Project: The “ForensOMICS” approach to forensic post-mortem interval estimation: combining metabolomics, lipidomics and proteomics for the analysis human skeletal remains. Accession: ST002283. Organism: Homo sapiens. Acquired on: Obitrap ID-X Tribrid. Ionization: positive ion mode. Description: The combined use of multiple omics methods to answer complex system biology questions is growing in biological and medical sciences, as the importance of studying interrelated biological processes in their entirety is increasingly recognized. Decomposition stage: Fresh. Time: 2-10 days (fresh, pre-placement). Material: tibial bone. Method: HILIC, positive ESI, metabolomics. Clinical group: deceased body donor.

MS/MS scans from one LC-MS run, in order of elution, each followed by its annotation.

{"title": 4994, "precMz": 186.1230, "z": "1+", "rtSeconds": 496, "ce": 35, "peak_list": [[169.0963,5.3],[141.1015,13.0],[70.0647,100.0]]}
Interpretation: Unknown.

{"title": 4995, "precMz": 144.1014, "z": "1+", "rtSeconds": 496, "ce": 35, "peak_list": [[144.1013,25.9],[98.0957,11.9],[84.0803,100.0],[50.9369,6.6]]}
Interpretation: Ion formula C7H14NO2+; adduct and structure open.
Assigned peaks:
  m/z 84.0803 C5H10N+
  m/z 98.0957 C6H12N+
  m/z 144.1013 C7H14NO2+ precursor

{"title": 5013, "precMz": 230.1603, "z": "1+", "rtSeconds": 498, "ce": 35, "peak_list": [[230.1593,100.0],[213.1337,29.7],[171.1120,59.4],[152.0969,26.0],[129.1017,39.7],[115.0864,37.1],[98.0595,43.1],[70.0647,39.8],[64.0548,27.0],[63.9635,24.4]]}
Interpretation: Tentative composition C9H20N5O2+. Likely class: Carboxylic acids and derivatives.
Structure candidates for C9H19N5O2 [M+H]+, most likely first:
  nicaeensin, CC(=O)N(C)CCCCNC(=O)NC(=N)N (20%)
  2-amino-5-(diaminomethylideneamino)-N-propanoylpentanamide, CCC(=O)NC(=O)C(N)CCCN=C(N)N (3%)
  other (77%)
Assigned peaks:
  m/z 70.0647 C4H8N+
  m/z 98.0595 C5H8NO+
  m/z 115.0864 C5H11N2O+
  m/z 129.1017 C6H13N2O+
  m/z 171.1120 C8H15N2O2+
  m/z 213.1337 C9H17N4O2+
  m/z 230.1593 C9H20N5O2+ precursor

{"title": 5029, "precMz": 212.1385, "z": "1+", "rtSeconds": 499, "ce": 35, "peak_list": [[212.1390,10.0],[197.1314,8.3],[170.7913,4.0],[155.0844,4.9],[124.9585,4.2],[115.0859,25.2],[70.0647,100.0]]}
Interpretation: Likely formula C10H17N3O2 ([M+H]+, ion C10H18N3O2+). Likely class: Carboxylic acids and derivatives.
Assigned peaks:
  m/z 70.0647 C4H8N+
  m/z 115.0859 C5H11N2O+
  m/z 212.1390 C10H18N3O2+ precursor

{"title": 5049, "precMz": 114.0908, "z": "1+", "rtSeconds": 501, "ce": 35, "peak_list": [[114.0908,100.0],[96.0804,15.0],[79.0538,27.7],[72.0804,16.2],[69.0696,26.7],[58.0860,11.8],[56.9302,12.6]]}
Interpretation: Ion formula C6H12NO+; adduct and structure open.
Assigned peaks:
  m/z 69.0696 C5H9+
  m/z 72.0804 C4H10N+
  m/z 79.0538 C6H7+
  m/z 96.0804 C6H10N+
  m/z 114.0908 C6H12NO+ precursor

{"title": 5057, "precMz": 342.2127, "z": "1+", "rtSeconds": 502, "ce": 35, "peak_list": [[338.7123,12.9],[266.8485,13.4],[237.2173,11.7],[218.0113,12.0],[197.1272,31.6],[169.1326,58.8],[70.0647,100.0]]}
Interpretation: Likely formula C15H27N5O4 ([M+H]+, ion C15H28N5O4+). Likely class: Polypeptides.
Structure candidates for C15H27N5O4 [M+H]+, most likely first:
  CC(NC(=O)CNC(=O)C(NC(=O)C1CCCN1)C(C)C)C(N)=O (in silico) (14%)
  other (86%)
Assigned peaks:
  m/z 70.0647 C4H8N+
  m/z 169.1326 C9H17N2O+
  m/z 197.1272 C10H17N2O2+

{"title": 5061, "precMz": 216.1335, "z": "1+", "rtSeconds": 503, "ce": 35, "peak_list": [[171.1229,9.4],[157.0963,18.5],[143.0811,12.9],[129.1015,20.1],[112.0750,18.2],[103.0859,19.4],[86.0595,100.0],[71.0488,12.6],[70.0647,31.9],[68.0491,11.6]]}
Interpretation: Likely formula C9H17N3O3 ([M+H]+, ion C9H18N3O3+).
Structure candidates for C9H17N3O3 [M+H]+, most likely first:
  CCNC(=O)CNC(=O)C1CC(O)CN1 (43%)
  CN(C)C(=O)CNC(=O)C1CC(O)CN1 (36%)
  other (21%)
Assigned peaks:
  m/z 68.0491 C4H6N+
  m/z 70.0647 C4H8N+
  m/z 71.0488 C4H7O+
  m/z 86.0595 C4H8NO+
  m/z 103.0859 C4H11N2O+
  m/z 112.0750 C6H10NO+
  m/z 129.1015 C6H13N2O+
  m/z 143.0811 C6H11N2O2+
  m/z 157.0963 C7H13N2O2+

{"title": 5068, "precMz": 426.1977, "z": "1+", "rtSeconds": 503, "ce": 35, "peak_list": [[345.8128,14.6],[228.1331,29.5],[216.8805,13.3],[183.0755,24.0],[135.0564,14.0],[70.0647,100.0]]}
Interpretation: Unknown.

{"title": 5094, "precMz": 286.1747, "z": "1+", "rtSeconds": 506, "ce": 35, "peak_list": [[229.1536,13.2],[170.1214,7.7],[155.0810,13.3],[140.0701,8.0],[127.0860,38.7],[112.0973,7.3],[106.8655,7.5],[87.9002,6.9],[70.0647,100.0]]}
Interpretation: Likely formula C13H23N3O4 ([M+H]+, ion C13H24N3O4+). Likely class: Polypeptides.
Assigned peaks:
  m/z 70.0647 C4H8N+
  m/z 127.0860 C6H11N2O+
  m/z 140.0701 C7H10NO2+
  m/z 155.0810 C7H11N2O2+
  m/z 229.1536 C11H21N2O3+

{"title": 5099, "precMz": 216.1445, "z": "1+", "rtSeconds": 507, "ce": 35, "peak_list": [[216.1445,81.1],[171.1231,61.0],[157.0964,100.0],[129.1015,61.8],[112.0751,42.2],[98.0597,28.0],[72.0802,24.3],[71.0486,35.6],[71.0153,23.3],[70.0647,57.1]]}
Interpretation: Likely formula C8H17N5O2 ([M+H]+, ion C8H18N5O2+).
Structure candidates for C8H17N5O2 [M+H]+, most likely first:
  CNC(=O)C(CCCNC(=N)N)NC=O (in silico) (12%)
  2-acetamido-5-(diaminomethylideneamino)pentanamide, CC(=O)NC(CCCN=C(N)N)C(N)=O (11%)
  other (77%)
Assigned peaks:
  m/z 70.0647 C4H8N+
  m/z 71.0486 C4H7O+
  m/z 72.0802 C4H10N+
  m/z 98.0597 C5H8NO+
  m/z 112.0751 C6H10NO+
  m/z 129.1015 C6H13N2O+
  m/z 157.0964 C7H13N2O2+
  m/z 171.1231 C7H15N4O+
  m/z 216.1445 C8H18N5O2+ precursor

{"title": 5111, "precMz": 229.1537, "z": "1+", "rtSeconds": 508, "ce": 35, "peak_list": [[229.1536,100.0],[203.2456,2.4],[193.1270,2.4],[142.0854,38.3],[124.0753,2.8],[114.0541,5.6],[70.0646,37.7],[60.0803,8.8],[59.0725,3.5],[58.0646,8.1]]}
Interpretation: Ion formula C11H21N2O3+; adduct and structure open. Likely class: Carboxylic acids and derivatives.
Assigned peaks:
  m/z 58.0646 C3H8N+
  m/z 60.0803 C3H10N+
  m/z 70.0646 C4H8N+
  m/z 114.0541 C5H8NO2+
  m/z 124.0753 C7H10NO+
  m/z 142.0854 C7H12NO2+
  m/z 229.1536 C11H21N2O3+ precursor

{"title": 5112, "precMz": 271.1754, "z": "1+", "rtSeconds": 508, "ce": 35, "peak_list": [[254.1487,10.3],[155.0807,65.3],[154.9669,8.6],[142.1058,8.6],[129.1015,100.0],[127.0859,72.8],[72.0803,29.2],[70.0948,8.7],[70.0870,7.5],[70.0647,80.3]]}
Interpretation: Likely formula C12H22N4O3 ([M+H]+, ion C12H23N4O3+).
Structure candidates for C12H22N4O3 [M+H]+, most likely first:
  CC(C)C(NC(=O)CNC(=O)C1CCCN1)C(N)=O (in silico) (9%)
  CC(C)C(NC(=O)C1CCCN1C(=O)CN)C(N)=O (in silico) (6%)
  other (85%)
Assigned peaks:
  m/z 70.0647 C4H8N+
  m/z 72.0803 C4H10N+
  m/z 127.0859 C6H11N2O+
  m/z 129.1015 C6H13N2O+
  m/z 155.0807 C7H11N2O2+
  m/z 254.1487 C12H20N3O3+

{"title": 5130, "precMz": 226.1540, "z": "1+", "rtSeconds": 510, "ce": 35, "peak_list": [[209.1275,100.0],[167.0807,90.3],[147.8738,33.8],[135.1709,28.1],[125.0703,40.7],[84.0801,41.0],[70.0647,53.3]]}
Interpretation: Ion formula C11H20N3O2+; adduct and structure open.
Assigned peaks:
  m/z 70.0647 C4H8N+
  m/z 84.0801 C5H10N+
  m/z 125.0703 C6H9N2O+
  m/z 167.0807 C8H11N2O2+
  m/z 209.1275 C11H17N2O2+

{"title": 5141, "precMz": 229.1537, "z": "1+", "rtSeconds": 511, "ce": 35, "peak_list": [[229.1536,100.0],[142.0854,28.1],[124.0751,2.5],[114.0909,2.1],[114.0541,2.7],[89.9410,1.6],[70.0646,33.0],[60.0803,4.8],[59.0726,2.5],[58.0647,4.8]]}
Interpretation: Ion formula C11H21N2O3+; adduct and structure open. Likely class: Carboxylic acids and derivatives.
Assigned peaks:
  m/z 58.0647 C3H8N+
  m/z 60.0803 C3H10N+
  m/z 70.0646 C4H8N+
  m/z 114.0541 C5H8NO2+
  m/z 114.0909 C6H12NO+
  m/z 124.0751 C7H10NO+
  m/z 142.0854 C7H12NO2+
  m/z 229.1536 C11H21N2O3+ precursor

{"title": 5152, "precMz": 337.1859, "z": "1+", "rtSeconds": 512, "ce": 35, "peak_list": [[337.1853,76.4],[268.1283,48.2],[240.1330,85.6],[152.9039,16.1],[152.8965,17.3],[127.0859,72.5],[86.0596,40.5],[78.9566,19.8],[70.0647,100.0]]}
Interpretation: Likely formula C16H24N4O4 ([M+H]+, ion C16H25N4O4+). Likely class: Carboxylic acids and derivatives.
Assigned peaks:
  m/z 70.0647 C4H8N+
  m/z 86.0596 C4H8NO+
  m/z 127.0859 C6H11N2O+
  m/z 240.1330 C11H18N3O3+
  m/z 268.1283 C12H18N3O4+
  m/z 337.1853 C16H25N4O4+ precursor

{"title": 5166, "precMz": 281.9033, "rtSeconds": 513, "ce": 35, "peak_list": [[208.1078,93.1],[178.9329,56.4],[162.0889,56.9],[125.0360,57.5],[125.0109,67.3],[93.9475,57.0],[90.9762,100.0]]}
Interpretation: Not annotated.

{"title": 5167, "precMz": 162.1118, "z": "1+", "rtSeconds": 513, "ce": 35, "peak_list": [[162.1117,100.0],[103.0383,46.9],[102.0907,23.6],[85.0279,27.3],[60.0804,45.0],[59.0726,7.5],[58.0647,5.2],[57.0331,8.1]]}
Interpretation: Ion formula C7H16NO3+; adduct and structure open. Likely class: Organonitrogen compounds.
Assigned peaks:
  m/z 57.0331 C3H5O+
  m/z 58.0647 C3H8N+
  m/z 60.0804 C3H10N+
  m/z 85.0279 C4H5O2+
  m/z 102.0907 C5H12NO+
  m/z 103.0383 C4H7O3+
  m/z 162.1117 C7H16NO3+ precursor

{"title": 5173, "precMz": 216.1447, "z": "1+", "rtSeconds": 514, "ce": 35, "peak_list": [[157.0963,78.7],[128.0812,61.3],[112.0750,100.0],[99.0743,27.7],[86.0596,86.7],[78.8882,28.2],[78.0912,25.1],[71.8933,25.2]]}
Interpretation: Likely formula C8H17N5O2 ([M+H]+, ion C8H18N5O2+).
Structure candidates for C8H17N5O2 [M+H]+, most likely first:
  CC(NC(=O)CCCN=C(N)N)C(N)=O (in silico) (22%)
  other (78%)
Assigned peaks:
  m/z 86.0596 C4H8NO+
  m/z 112.0750 C6H10NO+
  m/z 128.0812 C5H10N3O+
  m/z 157.0963 C7H13N2O2+

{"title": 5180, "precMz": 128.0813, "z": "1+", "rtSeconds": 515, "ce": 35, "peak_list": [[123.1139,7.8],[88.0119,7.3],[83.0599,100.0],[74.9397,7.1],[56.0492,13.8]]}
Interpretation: Ion formula C5H10N3O+; adduct and structure open. Possibly formed in the source.
Assigned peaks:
  m/z 56.0492 C3H6N+
  m/z 83.0599 C4H7N2+

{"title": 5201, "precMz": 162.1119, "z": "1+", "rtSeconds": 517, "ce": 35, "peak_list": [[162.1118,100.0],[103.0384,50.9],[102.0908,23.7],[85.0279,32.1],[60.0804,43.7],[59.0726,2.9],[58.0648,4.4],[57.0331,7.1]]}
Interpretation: Ion formula C7H16NO3+; adduct and structure open. Likely class: Organonitrogen compounds.
Assigned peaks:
  m/z 57.0331 C3H5O+
  m/z 58.0648 C3H8N+
  m/z 60.0804 C3H10N+
  m/z 85.0279 C4H5O2+
  m/z 102.0908 C5H12NO+
  m/z 103.0384 C4H7O3+
  m/z 162.1118 C7H16NO3+ precursor

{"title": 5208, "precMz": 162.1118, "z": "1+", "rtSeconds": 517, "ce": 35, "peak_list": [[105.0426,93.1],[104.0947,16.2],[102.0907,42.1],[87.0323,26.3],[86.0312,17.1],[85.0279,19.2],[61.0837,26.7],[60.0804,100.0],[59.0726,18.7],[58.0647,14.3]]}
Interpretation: Ion formula C7H16NO3+; adduct and structure open. Likely class: Organonitrogen compounds.
Assigned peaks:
  m/z 58.0647 C3H8N+
  m/z 60.0804 C3H10N+
  m/z 85.0279 C4H5O2+
  m/z 102.0907 C5H12NO+

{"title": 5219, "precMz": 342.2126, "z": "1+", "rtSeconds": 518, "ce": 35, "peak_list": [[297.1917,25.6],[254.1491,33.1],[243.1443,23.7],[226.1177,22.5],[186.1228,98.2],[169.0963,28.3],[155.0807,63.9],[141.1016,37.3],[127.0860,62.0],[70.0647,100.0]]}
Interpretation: Likely formula C15H27N5O4 ([M+H]+, ion C15H28N5O4+). Likely class: Polypeptides.
Assigned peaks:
  m/z 70.0647 C4H8N+
  m/z 127.0860 C6H11N2O+
  m/z 141.1016 C7H13N2O+
  m/z 155.0807 C7H11N2O2+
  m/z 169.0963 C8H13N2O2+
  m/z 186.1228 C8H16N3O2+
  m/z 226.1177 C10H16N3O3+
  m/z 243.1443 C10H19N4O3+
  m/z 254.1491 C12H20N3O3+

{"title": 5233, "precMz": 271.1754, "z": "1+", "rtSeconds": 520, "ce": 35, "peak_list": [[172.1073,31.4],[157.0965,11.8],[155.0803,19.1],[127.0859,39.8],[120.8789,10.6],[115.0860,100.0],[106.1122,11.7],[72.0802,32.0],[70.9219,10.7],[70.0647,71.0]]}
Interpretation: Likely formula C12H22N4O3 ([M+H]+, ion C12H23N4O3+). Likely class: Polypeptides.
Structure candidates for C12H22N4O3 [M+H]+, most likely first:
  CC(C)C(N)C(=O)NCC(=O)N1CCCC1C(N)=O (in silico) (21%)
  other (79%)
Assigned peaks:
  m/z 70.0647 C4H8N+
  m/z 72.0802 C4H10N+
  m/z 115.0860 C5H11N2O+
  m/z 127.0859 C6H11N2O+
  m/z 155.0803 C7H11N2O2+
  m/z 157.0965 C7H13N2O2+
  m/z 172.1073 C7H14N3O2+

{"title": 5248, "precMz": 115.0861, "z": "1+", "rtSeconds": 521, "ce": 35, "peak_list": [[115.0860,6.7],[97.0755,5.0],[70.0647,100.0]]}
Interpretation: Ion formula C5H11N2O+; adduct and structure open. Likely class: Carboxylic acids and derivatives.
Assigned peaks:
  m/z 70.0647 C4H8N+
  m/z 97.0755 C5H9N2+
  m/z 115.0860 C5H11N2O+ precursor

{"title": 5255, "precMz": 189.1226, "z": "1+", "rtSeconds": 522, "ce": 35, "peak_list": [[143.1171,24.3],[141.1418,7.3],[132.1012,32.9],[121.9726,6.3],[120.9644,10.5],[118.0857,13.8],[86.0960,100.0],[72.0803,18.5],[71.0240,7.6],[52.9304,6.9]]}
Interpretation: Likely formula C8H16N2O3 ([M+H]+, ion C8H17N2O3+). Likely class: Carboxylic acids and derivatives.
Structure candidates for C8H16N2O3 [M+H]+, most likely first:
  Gly-Ile, CCC(C)C(NC(=O)CN)C(=O)O (15%)
  Gly-Leu, CC(C)CC(NC(=O)CN)C(=O)O (12%)
  other (73%)
Assigned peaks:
  m/z 71.0240 C2H3N2O+
  m/z 72.0803 C4H10N+
  m/z 86.0960 C5H12N+
  m/z 118.0857 C5H12NO2+
  m/z 132.1012 C6H14NO2+
  m/z 143.1171 C7H15N2O+

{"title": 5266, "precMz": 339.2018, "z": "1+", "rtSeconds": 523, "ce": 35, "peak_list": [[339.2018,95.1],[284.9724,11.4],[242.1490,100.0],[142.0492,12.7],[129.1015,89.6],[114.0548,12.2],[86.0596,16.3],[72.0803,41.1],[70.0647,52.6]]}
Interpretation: Likely formula C16H26N4O4 ([M+H]+, ion C16H27N4O4+). Likely class: Carboxylic acids and derivatives.
Assigned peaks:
  m/z 70.0647 C4H8N+
  m/z 72.0803 C4H10N+
  m/z 86.0596 C4H8NO+
  m/z 114.0548 C5H8NO2+
  m/z 129.1015 C6H13N2O+
  m/z 142.0492 C6H8NO3+
  m/z 242.1490 C11H20N3O3+
  m/z 339.2018 C16H27N4O4+ precursor

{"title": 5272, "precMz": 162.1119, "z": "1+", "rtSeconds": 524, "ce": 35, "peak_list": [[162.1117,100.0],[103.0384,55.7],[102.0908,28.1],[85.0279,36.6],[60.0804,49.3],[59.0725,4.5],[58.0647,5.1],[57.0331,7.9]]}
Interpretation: Ion formula C7H16NO3+; adduct and structure open.
Assigned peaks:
  m/z 57.0331 C3H5O+
  m/z 58.0647 C3H8N+
  m/z 60.0804 C3H10N+
  m/z 85.0279 C4H5O2+
  m/z 102.0908 C5H12NO+
  m/z 103.0384 C4H7O3+
  m/z 162.1117 C7H16NO3+ precursor

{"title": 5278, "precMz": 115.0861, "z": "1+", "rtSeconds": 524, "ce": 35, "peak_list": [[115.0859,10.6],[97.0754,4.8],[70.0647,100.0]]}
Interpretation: Ion formula C5H11N2O+; adduct and structure open. Likely class: Carboxylic acids and derivatives.
Structure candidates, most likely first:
  3-aminopiperidin-2-one, NC1CCCNC1=O as [M+H]+ (34%)
  Ornithine, NCCCC(N)C(=O)O as [M+H-H2O]+ (28%)
  prolinamide, NC(=O)C1CCCN1 as [M+H]+ (7%)
  other (31%)
Assigned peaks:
  m/z 70.0647 C4H8N+
  m/z 97.0754 C5H9N2+
  m/z 115.0859 C5H11N2O+ precursor

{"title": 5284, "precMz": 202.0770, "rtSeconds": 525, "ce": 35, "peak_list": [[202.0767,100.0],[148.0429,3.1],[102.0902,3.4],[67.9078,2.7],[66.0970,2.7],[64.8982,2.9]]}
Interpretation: Not annotated.

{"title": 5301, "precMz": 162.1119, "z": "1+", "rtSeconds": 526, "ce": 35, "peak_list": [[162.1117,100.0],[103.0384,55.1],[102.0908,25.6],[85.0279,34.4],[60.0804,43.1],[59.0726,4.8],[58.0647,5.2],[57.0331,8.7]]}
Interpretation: Ion formula C7H16NO3+; adduct and structure open.
Assigned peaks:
  m/z 57.0331 C3H5O+
  m/z 58.0647 C3H8N+
  m/z 60.0804 C3H10N+
  m/z 85.0279 C4H5O2+
  m/z 102.0908 C5H12NO+
  m/z 103.0384 C4H7O3+
  m/z 162.1117 C7H16NO3+ precursor
